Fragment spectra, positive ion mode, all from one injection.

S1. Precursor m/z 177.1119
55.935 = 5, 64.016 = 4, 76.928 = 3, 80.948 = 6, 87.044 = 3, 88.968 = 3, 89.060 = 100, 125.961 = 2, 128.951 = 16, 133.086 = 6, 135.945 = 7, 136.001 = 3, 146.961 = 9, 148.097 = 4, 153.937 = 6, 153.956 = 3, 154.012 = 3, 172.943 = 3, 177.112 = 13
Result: Composition C8H17O4+; not identified further. It comes off at 89 s.

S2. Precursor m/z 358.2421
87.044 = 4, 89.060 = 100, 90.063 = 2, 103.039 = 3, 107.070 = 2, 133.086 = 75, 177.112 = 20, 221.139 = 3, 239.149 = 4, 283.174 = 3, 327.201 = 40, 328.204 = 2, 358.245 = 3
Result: Fragment formulas: 327.201 C14H31O8+, 177.112 C8H17O4+, 89.060 C4H9O2+. Ion C15H36NO8+, likely [M+NH4]+ of C15H32O8; structure open. Likely class: Organooxygen compounds. It comes off at 101 s.
Chance of each structure for C15H32O8 [M+NH4]+: 0.30 COCCOCCOCCOCCOCCOCCOCCO; 0.19 OCCCOCCOCCOCCOCCOCCOCCO; 0.17 CC(O)COCCOCCOCCOCCOCCOCCO; 0.03 CC(CO)OCCOCCOCCOCCOCCOCCO (in silico); 0.31 none of these

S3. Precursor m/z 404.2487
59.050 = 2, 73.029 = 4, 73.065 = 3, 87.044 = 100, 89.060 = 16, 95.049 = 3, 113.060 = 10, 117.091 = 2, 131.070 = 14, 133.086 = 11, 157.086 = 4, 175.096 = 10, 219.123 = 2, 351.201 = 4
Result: Composition C16H38NO10+; not identified further. Another ion of the same compound would help confirm this. It comes off at 104 s.

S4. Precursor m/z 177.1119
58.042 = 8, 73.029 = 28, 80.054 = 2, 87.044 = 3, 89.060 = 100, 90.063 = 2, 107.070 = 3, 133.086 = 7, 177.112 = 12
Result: Assigned ions: 89.060 C4H9O2+, 73.029 C3H5O2+. Composition C8H17O4+; not identified further. It comes off at 133 s.

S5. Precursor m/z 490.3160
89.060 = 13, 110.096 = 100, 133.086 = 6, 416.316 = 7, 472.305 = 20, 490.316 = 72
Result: Assigned ions: 472.305 C28H42NO5+, 416.316 C26H42NO3+, 110.096 C7H12N+. Composition C28H44NO6+; not identified further. It comes off at 175 s.

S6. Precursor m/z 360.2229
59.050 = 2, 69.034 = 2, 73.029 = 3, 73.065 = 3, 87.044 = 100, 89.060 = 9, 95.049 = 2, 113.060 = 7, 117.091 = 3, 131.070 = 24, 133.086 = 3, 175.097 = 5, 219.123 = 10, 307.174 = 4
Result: Composition C14H34NO9+; not identified further. Another ion of the same compound would help confirm this. It comes off at 94 s.

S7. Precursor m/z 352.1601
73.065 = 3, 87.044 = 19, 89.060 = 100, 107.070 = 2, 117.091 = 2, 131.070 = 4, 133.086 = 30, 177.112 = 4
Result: Assigned ions: 177.112 C8H17O4+, 89.060 C4H9O2+, 87.044 C4H7O2+. Composition C14H26NO9+; not identified further. It comes off at 107 s.

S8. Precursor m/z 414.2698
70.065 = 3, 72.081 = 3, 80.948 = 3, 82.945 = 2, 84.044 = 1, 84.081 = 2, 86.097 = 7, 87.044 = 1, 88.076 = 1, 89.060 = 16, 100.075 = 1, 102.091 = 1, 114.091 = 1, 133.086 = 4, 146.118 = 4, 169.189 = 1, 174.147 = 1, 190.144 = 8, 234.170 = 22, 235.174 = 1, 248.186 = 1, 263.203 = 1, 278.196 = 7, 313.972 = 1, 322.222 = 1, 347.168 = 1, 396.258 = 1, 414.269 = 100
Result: Fragments: 234.170 C11H24NO4+, 190.144 C9H20NO3+, 89.060 C4H9O2+. Formula only (level 4): ion C18H40NO9+; adduct uncertain. It comes off at 96 s.

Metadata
Source given for the study: environmental samples
Acquired on: Q Exactive
Preparation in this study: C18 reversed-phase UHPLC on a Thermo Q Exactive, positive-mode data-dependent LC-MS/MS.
Sample metadata: method: C18 reversed-phase UHPLC, Q Exactive, positive mode
Title: EMP 500 Metabolomics
Keywords: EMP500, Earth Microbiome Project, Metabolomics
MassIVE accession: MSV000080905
